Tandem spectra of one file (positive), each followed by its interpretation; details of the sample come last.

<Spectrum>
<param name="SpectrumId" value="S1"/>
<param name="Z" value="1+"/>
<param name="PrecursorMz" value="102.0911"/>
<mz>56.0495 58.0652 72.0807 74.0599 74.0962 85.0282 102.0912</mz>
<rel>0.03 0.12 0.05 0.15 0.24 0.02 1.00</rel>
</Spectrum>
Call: Ion formula C5H12NO+; adduct and structure open. (p = 1.00). Elutes at 20.0 min.
Peak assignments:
m/z 56.0495 C3H6N+ loss of C2H6O
m/z 58.0652 C3H8N+ loss of C2H4O
m/z 72.0807 C4H10N+ loss of CH2O
m/z 74.0599 C3H8NO+ loss of C2H4
m/z 74.0962 C4H12N+ loss of CO
m/z 102.0912 C5H12NO+ precursor

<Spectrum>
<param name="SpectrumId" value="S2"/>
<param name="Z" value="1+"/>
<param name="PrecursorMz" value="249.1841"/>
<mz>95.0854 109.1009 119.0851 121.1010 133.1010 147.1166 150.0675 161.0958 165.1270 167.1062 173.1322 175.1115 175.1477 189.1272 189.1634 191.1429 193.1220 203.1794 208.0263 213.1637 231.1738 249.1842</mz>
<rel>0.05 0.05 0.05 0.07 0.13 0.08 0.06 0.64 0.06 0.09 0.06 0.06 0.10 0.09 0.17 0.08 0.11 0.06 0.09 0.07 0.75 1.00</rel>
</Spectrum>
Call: Ion formula C16H25O2+; adduct and structure open. (p = 1.00). Elutes at 20.1 min.
Peak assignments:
m/z 95.0854 C7H11+
m/z 109.1009 C8H13+
m/z 119.0851 C9H11+
m/z 121.1010 C9H13+
m/z 133.1010 C10H13+
m/z 147.1166 C11H15+
m/z 161.0958 C11H13O+ loss of C5H12O
m/z 165.1270 C11H17O+ loss of C5H8O
m/z 167.1062 C10H15O2+ loss of C6H10
m/z 173.1322 C13H17+ loss of C3H8O2
m/z 175.1115 C12H15O+ loss of C4H10O
m/z 175.1477 C13H19+ loss of C3H6O2
m/z 189.1272 C13H17O+ loss of C3H8O
m/z 189.1634 C14H21+ loss of C2H4O2
m/z 191.1429 C13H19O+ loss of C3H6O
m/z 193.1220 C12H17O2+ loss of C4H8
m/z 203.1794 C15H23+ loss of CH2O2
m/z 213.1637 C16H21+ loss of 2 H2O
m/z 231.1738 C16H23O+ loss of H2O
m/z 249.1842 C16H25O2+ precursor

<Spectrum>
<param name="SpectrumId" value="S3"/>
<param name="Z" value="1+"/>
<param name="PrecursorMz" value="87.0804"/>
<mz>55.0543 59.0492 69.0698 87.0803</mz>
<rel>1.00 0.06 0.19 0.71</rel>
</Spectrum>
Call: Ion C5H11O+, likely [M+H]+ of C5H10O; structure open. (p = 1.00). Elutes at 20.1 min.
Peak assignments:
m/z 55.0543 C4H7+ loss of CH4O
m/z 59.0492 C3H7O+ loss of C2H4
m/z 69.0698 C5H9+ loss of H2O
m/z 87.0803 C5H11O+ precursor
Ranked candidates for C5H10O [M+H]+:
Pentanal, CCCCC=O, p=6%
2-Pentanone, CCCC(C)=O, p=5%
Isovaleraldehyde, CC(C)CC=O, p=5%
something else, p=84%

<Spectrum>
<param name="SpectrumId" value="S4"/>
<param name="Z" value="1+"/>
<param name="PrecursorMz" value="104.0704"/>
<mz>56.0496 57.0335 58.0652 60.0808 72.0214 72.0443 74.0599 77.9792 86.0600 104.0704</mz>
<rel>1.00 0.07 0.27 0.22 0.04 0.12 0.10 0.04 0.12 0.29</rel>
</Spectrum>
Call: Ion formula C4H10NO2+; adduct and structure open. (p = 1.00). Elutes at 20.1 min.
Peak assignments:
m/z 56.0496 C3H6N+ loss of CH4O2
m/z 57.0335 C3H5O+ loss of CH5NO
m/z 58.0652 C3H8N+ loss of CH2O2
m/z 60.0808 C3H10N+ loss of CO2
m/z 72.0443 C3H6NO+ loss of CH4O
m/z 74.0599 C3H8NO+ loss of CH2O
m/z 86.0600 C4H8NO+ loss of H2O
m/z 104.0704 C4H10NO2+ precursor

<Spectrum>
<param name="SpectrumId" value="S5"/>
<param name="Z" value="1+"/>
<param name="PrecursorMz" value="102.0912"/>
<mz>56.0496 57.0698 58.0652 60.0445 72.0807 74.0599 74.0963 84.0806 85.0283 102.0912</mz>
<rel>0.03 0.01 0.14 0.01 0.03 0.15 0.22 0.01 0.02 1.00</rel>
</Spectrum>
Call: Ion formula C5H12NO+; adduct and structure open. (p = 1.00). Elutes at 20.2 min.
Peak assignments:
m/z 56.0496 C3H6N+ loss of C2H6O
m/z 57.0698 C4H9+ loss of CH3NO
m/z 58.0652 C3H8N+ loss of C2H4O
m/z 60.0445 C2H6NO+ loss of C3H6
m/z 72.0807 C4H10N+ loss of CH2O
m/z 74.0599 C3H8NO+ loss of C2H4
m/z 74.0963 C4H12N+ loss of CO
m/z 84.0806 C5H10N+ loss of H2O
m/z 102.0912 C5H12NO+ precursor

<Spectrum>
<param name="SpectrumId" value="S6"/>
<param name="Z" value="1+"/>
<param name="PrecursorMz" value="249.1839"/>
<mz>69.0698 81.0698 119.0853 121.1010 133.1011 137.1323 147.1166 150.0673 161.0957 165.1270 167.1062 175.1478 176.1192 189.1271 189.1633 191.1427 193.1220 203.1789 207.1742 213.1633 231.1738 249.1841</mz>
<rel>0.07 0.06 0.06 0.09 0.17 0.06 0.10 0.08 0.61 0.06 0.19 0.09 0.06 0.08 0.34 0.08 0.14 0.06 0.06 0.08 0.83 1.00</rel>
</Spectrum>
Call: Ion formula C16H25O2+; adduct and structure open. (p = 1.00). Elutes at 20.2 min.
Peak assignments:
m/z 69.0698 C5H9+
m/z 81.0698 C6H9+
m/z 119.0853 C9H11+
m/z 121.1010 C9H13+
m/z 133.1011 C10H13+
m/z 137.1323 C10H17+
m/z 147.1166 C11H15+
m/z 161.0957 C11H13O+ loss of C5H12O
m/z 165.1270 C11H17O+ loss of C5H8O
m/z 167.1062 C10H15O2+ loss of C6H10
m/z 175.1478 C13H19+ loss of C3H6O2
m/z 189.1271 C13H17O+ loss of C3H8O
m/z 189.1633 C14H21+ loss of C2H4O2
m/z 191.1427 C13H19O+ loss of C3H6O
m/z 193.1220 C12H17O2+ loss of C4H8
m/z 203.1789 C15H23+ loss of CH2O2
m/z 207.1742 C14H23O+ loss of C2H2O
m/z 213.1633 C16H21+ loss of 2 H2O
m/z 231.1738 C16H23O+ loss of H2O
m/z 249.1841 C16H25O2+ precursor

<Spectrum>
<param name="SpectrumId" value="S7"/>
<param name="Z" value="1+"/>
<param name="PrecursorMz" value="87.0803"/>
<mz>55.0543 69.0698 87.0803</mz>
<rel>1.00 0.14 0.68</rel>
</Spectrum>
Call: Ion C5H11O+, likely [M+H]+ of C5H10O; structure open. (p = 1.00). Elutes at 20.3 min.
Peak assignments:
m/z 55.0543 C4H7+ loss of CH4O
m/z 69.0698 C5H9+ loss of H2O
m/z 87.0803 C5H11O+ precursor
Ranked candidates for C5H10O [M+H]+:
Pentanal, CCCCC=O, p=6%
2-Pentanone, CCCC(C)=O, p=5%
Isovaleraldehyde, CC(C)CC=O, p=5%
something else, p=84%

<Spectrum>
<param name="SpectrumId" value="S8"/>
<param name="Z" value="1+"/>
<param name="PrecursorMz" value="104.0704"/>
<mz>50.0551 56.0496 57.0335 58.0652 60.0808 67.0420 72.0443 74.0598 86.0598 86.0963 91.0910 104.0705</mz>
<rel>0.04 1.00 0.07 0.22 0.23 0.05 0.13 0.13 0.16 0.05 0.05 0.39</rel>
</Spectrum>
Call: Ion formula C4H10NO2+; adduct and structure open. (p = 1.00). Elutes at 20.3 min.
Peak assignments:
m/z 56.0496 C3H6N+ loss of CH4O2
m/z 57.0335 C3H5O+ loss of CH5NO
m/z 58.0652 C3H8N+ loss of CH2O2
m/z 60.0808 C3H10N+ loss of CO2
m/z 72.0443 C3H6NO+ loss of CH4O
m/z 74.0598 C3H8NO+ loss of CH2O
m/z 86.0598 C4H8NO+ loss of H2O
m/z 104.0705 C4H10NO2+ precursor

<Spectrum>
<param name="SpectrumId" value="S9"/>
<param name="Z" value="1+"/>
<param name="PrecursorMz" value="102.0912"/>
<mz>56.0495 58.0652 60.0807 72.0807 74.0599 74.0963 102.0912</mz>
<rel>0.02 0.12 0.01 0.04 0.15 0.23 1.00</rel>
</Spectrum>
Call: Ion formula C5H12NO+; adduct and structure open. (p = 1.00). Elutes at 20.3 min.
Peak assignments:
m/z 56.0495 C3H6N+ loss of C2H6O
m/z 58.0652 C3H8N+ loss of C2H4O
m/z 60.0807 C3H10N+ loss of C2H2O
m/z 72.0807 C4H10N+ loss of CH2O
m/z 74.0599 C3H8NO+ loss of C2H4
m/z 74.0963 C4H12N+ loss of CO
m/z 102.0912 C5H12NO+ precursor

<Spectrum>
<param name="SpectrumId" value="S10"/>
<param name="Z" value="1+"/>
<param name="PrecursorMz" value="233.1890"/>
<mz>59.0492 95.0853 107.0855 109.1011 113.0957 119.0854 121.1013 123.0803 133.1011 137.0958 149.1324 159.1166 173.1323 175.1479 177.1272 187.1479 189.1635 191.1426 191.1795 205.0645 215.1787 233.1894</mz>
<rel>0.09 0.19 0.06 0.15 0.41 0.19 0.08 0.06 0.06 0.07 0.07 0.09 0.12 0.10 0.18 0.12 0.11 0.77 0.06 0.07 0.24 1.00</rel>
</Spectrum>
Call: Ion formula C16H25O+; adduct and structure open. (p = 1.00). Elutes at 20.4 min.
Peak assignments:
m/z 59.0492 C3H7O+
m/z 95.0853 C7H11+
m/z 107.0855 C8H11+
m/z 109.1011 C8H13+
m/z 113.0957 C7H13O+
m/z 119.0854 C9H11+
m/z 121.1013 C9H13+
m/z 123.0803 C8H11O+
m/z 133.1011 C10H13+
m/z 137.0958 C9H13O+ loss of C7H12
m/z 149.1324 C11H17+ loss of C5H8O
m/z 159.1166 C12H15+ loss of C4H10O
m/z 173.1323 C13H17+ loss of C3H8O
m/z 175.1479 C13H19+ loss of C3H6O
m/z 177.1272 C12H17O+ loss of C4H8
m/z 187.1479 C14H19+ loss of C2H6O
m/z 189.1635 C14H21+ loss of C2H4O
m/z 191.1426 C13H19O+ loss of C3H6
m/z 191.1795 C14H23+ loss of C2H2O
m/z 215.1787 C16H23+ loss of H2O
m/z 233.1894 C16H25O+ precursor

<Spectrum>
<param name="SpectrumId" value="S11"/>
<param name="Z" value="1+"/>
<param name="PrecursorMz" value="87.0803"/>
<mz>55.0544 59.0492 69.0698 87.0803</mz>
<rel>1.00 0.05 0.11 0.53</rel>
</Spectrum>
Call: Ion C5H11O+, likely [M+H]+ of C5H10O; structure open. (p = 1.00). Elutes at 20.4 min.
Peak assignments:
m/z 55.0544 C4H7+ loss of CH4O
m/z 59.0492 C3H7O+ loss of C2H4
m/z 69.0698 C5H9+ loss of H2O
m/z 87.0803 C5H11O+ precursor
Ranked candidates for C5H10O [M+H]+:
Pentanal, CCCCC=O, p=6%
2-Pentanone, CCCC(C)=O, p=5%
Isovaleraldehyde, CC(C)CC=O, p=5%
something else, p=84%

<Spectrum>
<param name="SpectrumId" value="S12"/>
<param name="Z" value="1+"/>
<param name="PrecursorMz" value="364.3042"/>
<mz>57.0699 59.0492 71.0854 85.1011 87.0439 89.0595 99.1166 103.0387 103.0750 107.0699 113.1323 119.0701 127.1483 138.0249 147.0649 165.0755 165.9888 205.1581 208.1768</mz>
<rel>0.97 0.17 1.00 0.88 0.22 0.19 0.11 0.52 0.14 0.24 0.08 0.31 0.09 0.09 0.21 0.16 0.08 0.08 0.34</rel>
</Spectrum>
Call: Ion C19H42NO5+, likely [M+NH4]+ of C19H38O5; structure open. (p = 0.95). Elutes at 20.5 min.
Peak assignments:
m/z 57.0699 C4H9+
m/z 59.0492 C3H7O+
m/z 71.0854 C5H11+
m/z 85.1011 C6H13+
m/z 87.0439 C4H7O2+
m/z 99.1166 C7H15+
m/z 103.0387 C4H7O3+
m/z 103.0750 C5H11O2+
m/z 107.0699 C4H11O3+
m/z 113.1323 C8H17+
m/z 119.0701 C5H11O3+
m/z 127.1483 C9H19+
m/z 147.0649 C6H11O4+
m/z 165.0755 C6H13O5+
Ranked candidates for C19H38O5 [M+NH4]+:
2-[2-(2-tridecoxyethoxy)ethoxy]acetic acid, CCCCCCCCCCCCCOCCOCCOCC(=O)O, p=36%
something else, p=64%

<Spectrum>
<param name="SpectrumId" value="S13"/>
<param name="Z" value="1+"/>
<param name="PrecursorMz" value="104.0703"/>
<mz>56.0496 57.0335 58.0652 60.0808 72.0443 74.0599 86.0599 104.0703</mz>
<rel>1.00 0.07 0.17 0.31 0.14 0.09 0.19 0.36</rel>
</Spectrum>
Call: Ion formula C4H10NO2+; adduct and structure open. (p = 1.00). Elutes at 20.5 min.
Peak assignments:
m/z 56.0496 C3H6N+ loss of CH4O2
m/z 57.0335 C3H5O+ loss of CH5NO
m/z 58.0652 C3H8N+ loss of CH2O2
m/z 60.0808 C3H10N+ loss of CO2
m/z 72.0443 C3H6NO+ loss of CH4O
m/z 74.0599 C3H8NO+ loss of CH2O
m/z 86.0599 C4H8NO+ loss of H2O
m/z 104.0703 C4H10NO2+ precursor

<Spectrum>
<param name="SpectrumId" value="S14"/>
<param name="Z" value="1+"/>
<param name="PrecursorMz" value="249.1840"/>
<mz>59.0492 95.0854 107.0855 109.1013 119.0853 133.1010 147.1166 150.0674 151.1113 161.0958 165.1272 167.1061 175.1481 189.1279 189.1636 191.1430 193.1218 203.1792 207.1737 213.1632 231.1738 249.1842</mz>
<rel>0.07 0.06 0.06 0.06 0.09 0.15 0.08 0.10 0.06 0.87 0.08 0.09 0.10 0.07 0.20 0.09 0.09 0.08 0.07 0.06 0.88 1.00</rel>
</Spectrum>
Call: Ion formula C16H25O2+; adduct and structure open. (p = 1.00). Elutes at 20.5 min.
Peak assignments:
m/z 59.0492 C3H7O+
m/z 95.0854 C7H11+
m/z 107.0855 C8H11+
m/z 109.1013 C8H13+
m/z 119.0853 C9H11+
m/z 133.1010 C10H13+
m/z 147.1166 C11H15+
m/z 150.0674 C9H10O2+•
m/z 151.1113 C10H15O+ loss of C6H10O
m/z 161.0958 C11H13O+ loss of C5H12O
m/z 165.1272 C11H17O+ loss of C5H8O
m/z 167.1061 C10H15O2+ loss of C6H10
m/z 175.1481 C13H19+ loss of C3H6O2
m/z 189.1279 C13H17O+ loss of C3H8O
m/z 189.1636 C14H21+ loss of C2H4O2
m/z 191.1430 C13H19O+ loss of C3H6O
m/z 193.1218 C12H17O2+ loss of C4H8
m/z 203.1792 C15H23+ loss of CH2O2
m/z 207.1737 C14H23O+ loss of C2H2O
m/z 213.1632 C16H21+ loss of 2 H2O
m/z 231.1738 C16H23O+ loss of H2O
m/z 249.1842 C16H25O2+ precursor

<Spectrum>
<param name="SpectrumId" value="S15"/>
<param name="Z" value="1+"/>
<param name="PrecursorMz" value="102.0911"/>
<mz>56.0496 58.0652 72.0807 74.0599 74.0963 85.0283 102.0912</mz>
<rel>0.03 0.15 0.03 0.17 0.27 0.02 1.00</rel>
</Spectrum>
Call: Ion formula C5H12NO+; adduct and structure open. (p = 1.00). Elutes at 20.5 min.
Peak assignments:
m/z 56.0496 C3H6N+ loss of C2H6O
m/z 58.0652 C3H8N+ loss of C2H4O
m/z 72.0807 C4H10N+ loss of CH2O
m/z 74.0599 C3H8NO+ loss of C2H4
m/z 74.0963 C4H12N+ loss of CO
m/z 102.0912 C5H12NO+ precursor

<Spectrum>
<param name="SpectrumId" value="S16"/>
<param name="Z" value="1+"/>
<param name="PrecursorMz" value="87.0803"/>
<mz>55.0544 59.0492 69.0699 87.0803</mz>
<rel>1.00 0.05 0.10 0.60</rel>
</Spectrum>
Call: Ion C5H11O+, likely [M+H]+ of C5H10O; structure open. (p = 1.00). Elutes at 20.6 min.
Peak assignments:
m/z 55.0544 C4H7+ loss of CH4O
m/z 59.0492 C3H7O+ loss of C2H4
m/z 69.0699 C5H9+ loss of H2O
m/z 87.0803 C5H11O+ precursor
Ranked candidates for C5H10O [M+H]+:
Pentanal, CCCCC=O, p=6%
2-Pentanone, CCCC(C)=O, p=5%
Isovaleraldehyde, CC(C)CC=O, p=5%
something else, p=84%

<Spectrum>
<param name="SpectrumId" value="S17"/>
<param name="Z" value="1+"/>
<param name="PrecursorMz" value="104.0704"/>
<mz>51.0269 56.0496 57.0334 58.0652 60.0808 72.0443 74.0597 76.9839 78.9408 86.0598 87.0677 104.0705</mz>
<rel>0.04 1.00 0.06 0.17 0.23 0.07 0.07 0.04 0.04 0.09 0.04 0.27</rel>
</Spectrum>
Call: Ion formula C4H10NO2+; adduct and structure open. (p = 1.00). Elutes at 20.7 min.
Peak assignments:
m/z 56.0496 C3H6N+ loss of CH4O2
m/z 57.0334 C3H5O+ loss of CH5NO
m/z 58.0652 C3H8N+ loss of CH2O2
m/z 60.0808 C3H10N+ loss of CO2
m/z 72.0443 C3H6NO+ loss of CH4O
m/z 74.0597 C3H8NO+ loss of CH2O
m/z 86.0598 C4H8NO+ loss of H2O
m/z 104.0705 C4H10NO2+ precursor

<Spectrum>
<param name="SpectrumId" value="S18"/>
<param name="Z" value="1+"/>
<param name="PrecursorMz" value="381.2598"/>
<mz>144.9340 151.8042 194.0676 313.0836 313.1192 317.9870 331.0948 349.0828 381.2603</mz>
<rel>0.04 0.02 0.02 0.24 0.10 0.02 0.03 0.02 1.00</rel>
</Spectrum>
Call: No confident match or formula. Elutes at 20.7 min.

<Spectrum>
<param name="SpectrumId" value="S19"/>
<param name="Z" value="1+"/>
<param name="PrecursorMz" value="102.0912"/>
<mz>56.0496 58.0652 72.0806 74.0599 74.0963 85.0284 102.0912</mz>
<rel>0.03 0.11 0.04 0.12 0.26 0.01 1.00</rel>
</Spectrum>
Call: Ion formula C5H12NO+; adduct and structure open. (p = 1.00). Elutes at 20.7 min.
Peak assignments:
m/z 56.0496 C3H6N+ loss of C2H6O
m/z 58.0652 C3H8N+ loss of C2H4O
m/z 72.0806 C4H10N+ loss of CH2O
m/z 74.0599 C3H8NO+ loss of C2H4
m/z 74.0963 C4H12N+ loss of CO
m/z 102.0912 C5H12NO+ precursor

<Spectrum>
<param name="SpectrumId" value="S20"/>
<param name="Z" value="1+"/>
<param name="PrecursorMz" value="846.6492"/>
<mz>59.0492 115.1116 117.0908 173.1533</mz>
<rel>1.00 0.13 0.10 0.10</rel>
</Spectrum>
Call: No confident match or formula. Elutes at 20.7 min.

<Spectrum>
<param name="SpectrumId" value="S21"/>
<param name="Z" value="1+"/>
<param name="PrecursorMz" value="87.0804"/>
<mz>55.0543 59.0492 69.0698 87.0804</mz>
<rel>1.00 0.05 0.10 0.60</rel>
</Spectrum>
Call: Ion C5H11O+, likely [M+H]+ of C5H10O; structure open. (p = 1.00). Elutes at 20.8 min.
Peak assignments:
m/z 55.0543 C4H7+ loss of CH4O
m/z 59.0492 C3H7O+ loss of C2H4
m/z 69.0698 C5H9+ loss of H2O
m/z 87.0804 C5H11O+ precursor
Ranked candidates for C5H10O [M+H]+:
Pentanal, CCCCC=O, p=6%
2-Pentanone, CCCC(C)=O, p=5%
Isovaleraldehyde, CC(C)CC=O, p=5%
something else, p=84%

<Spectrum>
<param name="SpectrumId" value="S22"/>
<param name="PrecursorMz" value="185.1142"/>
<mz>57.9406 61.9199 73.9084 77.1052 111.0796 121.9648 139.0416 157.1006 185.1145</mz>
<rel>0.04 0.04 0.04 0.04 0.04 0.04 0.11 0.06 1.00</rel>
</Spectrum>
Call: Unknown. Elutes at 20.9 min.

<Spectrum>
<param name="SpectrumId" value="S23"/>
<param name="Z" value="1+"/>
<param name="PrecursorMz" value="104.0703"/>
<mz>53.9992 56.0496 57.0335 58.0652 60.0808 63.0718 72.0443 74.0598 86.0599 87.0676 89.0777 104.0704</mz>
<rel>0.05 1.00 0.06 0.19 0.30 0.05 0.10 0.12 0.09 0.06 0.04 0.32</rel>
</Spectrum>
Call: Ion formula C4H10NO2+; adduct and structure open. (p = 1.00). Elutes at 21.0 min.
Peak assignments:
m/z 56.0496 C3H6N+ loss of CH4O2
m/z 57.0335 C3H5O+ loss of CH5NO
m/z 58.0652 C3H8N+ loss of CH2O2
m/z 60.0808 C3H10N+ loss of CO2
m/z 72.0443 C3H6NO+ loss of CH4O
m/z 74.0598 C3H8NO+ loss of CH2O
m/z 86.0599 C4H8NO+ loss of H2O
m/z 104.0704 C4H10NO2+ precursor

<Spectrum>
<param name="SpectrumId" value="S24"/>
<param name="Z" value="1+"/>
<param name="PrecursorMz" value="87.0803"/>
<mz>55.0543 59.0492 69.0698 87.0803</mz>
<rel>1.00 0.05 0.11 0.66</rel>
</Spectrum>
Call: Ion C5H11O+, likely [M+H]+ of C5H10O; structure open. (p = 1.00). Elutes at 21.0 min.
Peak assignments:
m/z 55.0543 C4H7+ loss of CH4O
m/z 59.0492 C3H7O+ loss of C2H4
m/z 69.0698 C5H9+ loss of H2O
m/z 87.0803 C5H11O+ precursor
Ranked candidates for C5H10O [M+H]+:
Pentanal, CCCCC=O, p=6%
2-Pentanone, CCCC(C)=O, p=5%
Isovaleraldehyde, CC(C)CC=O, p=5%
something else, p=84%

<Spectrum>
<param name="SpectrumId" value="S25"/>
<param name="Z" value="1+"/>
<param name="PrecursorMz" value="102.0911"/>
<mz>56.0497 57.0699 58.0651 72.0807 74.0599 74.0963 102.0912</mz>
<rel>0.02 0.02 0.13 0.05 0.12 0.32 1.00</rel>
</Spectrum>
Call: Ion formula C5H12NO+; adduct and structure open. (p = 1.00). Elutes at 21.0 min.
Peak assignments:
m/z 56.0497 C3H6N+ loss of C2H6O
m/z 57.0699 C4H9+ loss of CH3NO
m/z 58.0651 C3H8N+ loss of C2H4O
m/z 72.0807 C4H10N+ loss of CH2O
m/z 74.0599 C3H8NO+ loss of C2H4
m/z 74.0963 C4H12N+ loss of CO
m/z 102.0912 C5H12NO+ precursor

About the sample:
Mass spectrometer: Q Exactive HF
Run details: method: LC-HRMS Q Exactive HF, positive mode; setting: river, Luxembourg monitoring; extract: solid-phase extraction (HLB disk), acetonitrile/water 10:90; material: river surface water
Study: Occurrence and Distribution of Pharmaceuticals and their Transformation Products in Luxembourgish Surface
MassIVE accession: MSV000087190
